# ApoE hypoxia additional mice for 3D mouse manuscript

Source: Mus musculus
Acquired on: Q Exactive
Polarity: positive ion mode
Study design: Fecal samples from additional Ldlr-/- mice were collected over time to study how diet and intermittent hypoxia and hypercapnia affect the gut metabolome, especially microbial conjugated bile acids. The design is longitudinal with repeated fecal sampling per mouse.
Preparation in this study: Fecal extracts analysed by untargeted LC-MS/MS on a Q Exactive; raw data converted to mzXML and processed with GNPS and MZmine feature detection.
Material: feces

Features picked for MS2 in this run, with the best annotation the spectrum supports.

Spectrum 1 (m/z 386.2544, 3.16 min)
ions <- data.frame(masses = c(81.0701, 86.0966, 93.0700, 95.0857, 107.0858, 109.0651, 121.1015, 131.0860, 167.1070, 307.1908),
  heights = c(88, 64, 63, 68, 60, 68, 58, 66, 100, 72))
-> The ion is C20H36NO6+.
Annotated peaks: 81.0701 C6H9+ | 93.0700 C7H9+ | 95.0857 C7H11+ | 107.0858 C8H11+ | 109.0651 C7H9O+ | 121.1015 C9H13+ | 131.0860 C10H11+ | 167.1070 C10H15O2+ | 307.1908 C18H27O4+ loss of C2H9NO2

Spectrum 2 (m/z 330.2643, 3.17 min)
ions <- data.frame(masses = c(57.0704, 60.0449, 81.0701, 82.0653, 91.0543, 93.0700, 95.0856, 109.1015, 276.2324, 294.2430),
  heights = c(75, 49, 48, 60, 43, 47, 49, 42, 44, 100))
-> C18H36NO4+; most likely C18H35NO4 as [M+H]+. No structure assigned.
Annotated peaks: 57.0704 C4H9+ | 60.0449 C2H6NO+ | 81.0701 C6H9+ | 82.0653 C5H8N+ | 91.0543 C7H7+ | 93.0700 C7H9+ | 95.0856 C7H11+ | 109.1015 C8H13+ | 276.2324 C18H30NO+ loss of 3 H2O | 294.2430 C18H32NO2+ loss of 2 H2O

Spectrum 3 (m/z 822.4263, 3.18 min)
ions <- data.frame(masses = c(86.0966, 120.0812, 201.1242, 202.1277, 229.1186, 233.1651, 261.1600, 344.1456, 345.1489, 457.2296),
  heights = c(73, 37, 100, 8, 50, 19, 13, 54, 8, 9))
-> C38H60N7O13+; most likely C38H59N7O13 as [M+H]+. No structure assigned. Likely class: Polypeptides.
Annotated peaks: 86.0966 C5H12N+ | 120.0812 C8H10N+ | 201.1242 C9H17N2O3+ | 229.1186 C10H17N2O4+ | 233.1651 C14H21N2O+ | 261.1600 C15H21N2O2+ | 344.1456 C14H22N3O7+

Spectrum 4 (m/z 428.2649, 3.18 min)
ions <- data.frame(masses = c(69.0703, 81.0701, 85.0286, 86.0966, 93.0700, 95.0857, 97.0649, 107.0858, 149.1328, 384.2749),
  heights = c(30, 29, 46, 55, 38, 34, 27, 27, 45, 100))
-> The ion is C22H38NO7+.
Annotated peaks: 69.0703 C5H9+ | 81.0701 C6H9+ | 85.0286 C4H5O2+ | 93.0700 C7H9+ | 95.0857 C7H11+ | 97.0649 C6H9O+ | 107.0858 C8H11+ | 149.1328 C11H17+ | 384.2749 C21H38NO5+ loss of CO2

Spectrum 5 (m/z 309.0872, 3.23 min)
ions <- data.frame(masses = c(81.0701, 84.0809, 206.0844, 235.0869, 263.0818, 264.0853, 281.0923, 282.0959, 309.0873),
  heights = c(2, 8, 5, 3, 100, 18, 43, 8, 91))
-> The ion is C17H13N2O4+. Likely class: Harmala alkaloids.
Annotated peaks: 263.0818 C16H11N2O2+ loss of CH2O2 | 281.0923 C16H13N2O3+ loss of CO | 309.0873 C17H13N2O4+ (precursor)

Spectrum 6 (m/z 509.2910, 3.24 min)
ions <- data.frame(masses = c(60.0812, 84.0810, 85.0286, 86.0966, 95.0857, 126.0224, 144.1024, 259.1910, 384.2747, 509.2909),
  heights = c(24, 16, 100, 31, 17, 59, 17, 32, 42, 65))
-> C23H45N2O8S+; most likely C23H44N2O8S as [M+H]+. No structure assigned. Likely class: Fatty Acyls.
Annotated peaks: 60.0812 C3H10N+ | 84.0810 C5H10N+ | 85.0286 C4H5O2+ | 86.0966 C5H12N+ | 95.0857 C7H11+ | 126.0224 C2H8NO3S+ | 144.1024 C7H14NO2+ | 259.1910 C14H27O4+ | 384.2747 C21H38NO5+ loss of C2H7NO3S | 509.2909 C23H45N2O8S+ (precursor)
Possible structures for C23H44N2O8S [M+H]+ (probability): C[N+](C)(C)CC(CC(=O)[O-])OC(=O)CCCCCCCCCCCCC(=O)NCCS(=O)(=O)O (in silico): 0.22 | not listed: 0.78

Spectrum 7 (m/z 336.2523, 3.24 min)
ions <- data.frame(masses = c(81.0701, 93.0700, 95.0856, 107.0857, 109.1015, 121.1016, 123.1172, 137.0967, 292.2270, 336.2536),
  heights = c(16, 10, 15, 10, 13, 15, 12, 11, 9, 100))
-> The ion is C20H34NO3+.
Annotated peaks: 81.0701 C6H9+ | 93.0700 C7H9+ | 95.0856 C7H11+ | 107.0857 C8H11+ | 109.1015 C8H13+ | 121.1016 C9H13+ | 123.1172 C9H15+ | 137.0967 C9H13O+ loss of C11H21NO2 | 292.2270 C18H30NO2+ loss of C2H4O | 336.2536 C20H34NO3+ (precursor)

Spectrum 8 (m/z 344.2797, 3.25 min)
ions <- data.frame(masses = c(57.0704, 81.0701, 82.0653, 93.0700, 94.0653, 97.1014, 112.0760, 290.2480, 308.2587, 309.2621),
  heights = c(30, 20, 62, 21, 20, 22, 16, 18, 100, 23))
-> The ion is C19H38NO4+.
Annotated peaks: 57.0704 C4H9+ | 81.0701 C6H9+ | 82.0653 C5H8N+ | 93.0700 C7H9+ | 94.0653 C6H8N+ | 97.1014 C7H13+ | 112.0760 C6H10NO+ | 290.2480 C19H32NO+ loss of 3 H2O | 308.2587 C19H34NO2+ loss of 2 H2O
